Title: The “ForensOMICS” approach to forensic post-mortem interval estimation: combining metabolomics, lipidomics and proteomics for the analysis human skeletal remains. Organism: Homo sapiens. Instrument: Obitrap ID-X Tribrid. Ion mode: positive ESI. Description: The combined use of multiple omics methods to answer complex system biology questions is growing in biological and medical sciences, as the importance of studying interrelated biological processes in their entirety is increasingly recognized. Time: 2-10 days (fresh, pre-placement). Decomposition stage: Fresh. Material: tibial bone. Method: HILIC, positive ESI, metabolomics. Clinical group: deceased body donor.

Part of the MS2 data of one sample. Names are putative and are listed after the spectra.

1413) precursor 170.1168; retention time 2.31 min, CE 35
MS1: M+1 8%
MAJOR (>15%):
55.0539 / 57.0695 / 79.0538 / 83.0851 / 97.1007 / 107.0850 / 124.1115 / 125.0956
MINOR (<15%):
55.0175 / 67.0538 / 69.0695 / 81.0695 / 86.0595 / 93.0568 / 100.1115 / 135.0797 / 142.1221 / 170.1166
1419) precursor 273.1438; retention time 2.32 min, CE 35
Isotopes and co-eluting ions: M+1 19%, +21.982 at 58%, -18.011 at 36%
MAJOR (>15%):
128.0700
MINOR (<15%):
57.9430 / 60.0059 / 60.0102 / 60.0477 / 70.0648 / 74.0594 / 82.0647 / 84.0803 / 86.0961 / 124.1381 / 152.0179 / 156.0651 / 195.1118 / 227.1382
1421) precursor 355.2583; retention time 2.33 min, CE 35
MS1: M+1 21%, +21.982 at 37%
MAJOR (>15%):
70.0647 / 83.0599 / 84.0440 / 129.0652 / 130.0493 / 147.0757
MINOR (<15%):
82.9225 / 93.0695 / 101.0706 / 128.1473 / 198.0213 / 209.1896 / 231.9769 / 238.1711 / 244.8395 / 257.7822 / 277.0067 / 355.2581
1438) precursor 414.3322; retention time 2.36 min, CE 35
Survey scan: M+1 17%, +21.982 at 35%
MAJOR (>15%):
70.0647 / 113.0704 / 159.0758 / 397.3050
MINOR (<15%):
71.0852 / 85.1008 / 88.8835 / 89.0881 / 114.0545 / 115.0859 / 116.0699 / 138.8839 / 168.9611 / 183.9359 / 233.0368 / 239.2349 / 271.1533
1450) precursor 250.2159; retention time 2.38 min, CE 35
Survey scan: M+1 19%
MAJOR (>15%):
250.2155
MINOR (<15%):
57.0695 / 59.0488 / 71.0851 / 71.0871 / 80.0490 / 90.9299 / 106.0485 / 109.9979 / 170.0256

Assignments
1413 (170.1168): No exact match. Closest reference: Azelaic acid, O=C(O)CCCCCCCC(=O)O ([M+H-H2O]+ 171.1016), shifted by -0.9840 (+HN -O). That gives C9H16NO2+. Reads as O replaced by NH (such as acid to amide). The scaffold is a hypothesis.
Assigned peaks: m/z 55.0175 C3H3O+; m/z 55.0539 C4H7+; m/z 67.0538 C5H7+; m/z 69.0695 C5H9+; m/z 79.0538 C6H7+ (loss of C3H9NO2); m/z 81.0695 C6H9+ (loss of C3H7NO2); m/z 83.0851 C6H11+ (loss of C3H5NO2); m/z 86.0595 C4H8NO+ (loss of C5H8O); m/z 97.1007 C7H13+ (loss of C2H3NO2); m/z 100.1115 C6H14N+ (loss of C3H2O2); m/z 107.0850 C8H11+ (loss of CH5NO2); m/z 124.1115 C8H14N+ (loss of CH2O2); m/z 125.0956 C8H13O+ (loss of CH3NO); m/z 135.0797 C9H11O+ (loss of H2O + NH3); m/z 170.1166 C9H16NO2+ (precursor)
1419 (273.1438): Ion C12H21N2O5+, likely [M+H]+ of C12H20N2O5; structure open. Class: Carboxylic acids and derivatives.
Assigned peaks: m/z 70.0648 C4H8N+; m/z 84.0803 C5H10N+; m/z 128.0700 C6H10NO2+; m/z 156.0651 C7H10NO3+; m/z 227.1382 C11H19N2O3+ (loss of CH2O2)
Structure candidates for C12H20N2O5 [M+H]+, most likely first: COC(=O)N1CCCC1C(=O)NC(C(=O)O)C(C)C (in silico): 22%; none of these: 78%
1421 (355.2583): Ion C19H35N2O4+, likely [M+H]+ of C19H34N2O4; structure open. Class: Carboxylic acids and derivatives.
Assigned peaks: m/z 70.0647 C4H8N+; m/z 83.0599 C4H7N2+; m/z 84.0440 C4H6NO+; m/z 93.0695 C7H9+; m/z 101.0706 C4H9N2O+; m/z 129.0652 C5H9N2O2+; m/z 130.0493 C5H8NO3+; m/z 147.0757 C5H11N2O3+; m/z 209.1896 C14H25O+; m/z 355.2581 C19H35N2O4+ (precursor)
1438 (414.3322): Level 3: C22H43N3O4 | [M+H]+ | Citrulline-C16:0 or isomer | CCCCCCCCCCCCCCCC(=O)NC(CCCNC(N)=O)C(=O)O The spectrum does not place double bonds or branches.
Assigned peaks: m/z 70.0647 C4H8N+; m/z 71.0852 C5H11+; m/z 85.1008 C6H13+; m/z 113.0704 C5H9N2O+; m/z 114.0545 C5H8NO2+; m/z 115.0859 C5H11N2O+; m/z 116.0699 C5H10NO2+; m/z 159.0758 C6H11N2O3+; m/z 397.3050 C22H41N2O4+ (loss of NH3)
1450 (250.2159): Ion formula C16H28NO+; adduct and structure open.
Assigned peaks: m/z 57.0695 C4H9+; m/z 59.0488 C3H7O+; m/z 71.0851 C5H11+; m/z 80.0490 C5H6N+; m/z 250.2155 C16H28NO+ (precursor)
Structure candidates, most likely first: 1-(4-hexyl-1H-pyrrol-3-yl)hexan-1-one, CCCCCCc1c[nH]cc1C(=O)CCCCC as [M+H]+: 6%; 11-pyridin-1-ium-1-ylundecan-1-ol, OCCCCCCCCCCC[n+]1ccccc1 as [M]+: 4%; none of these: 90%
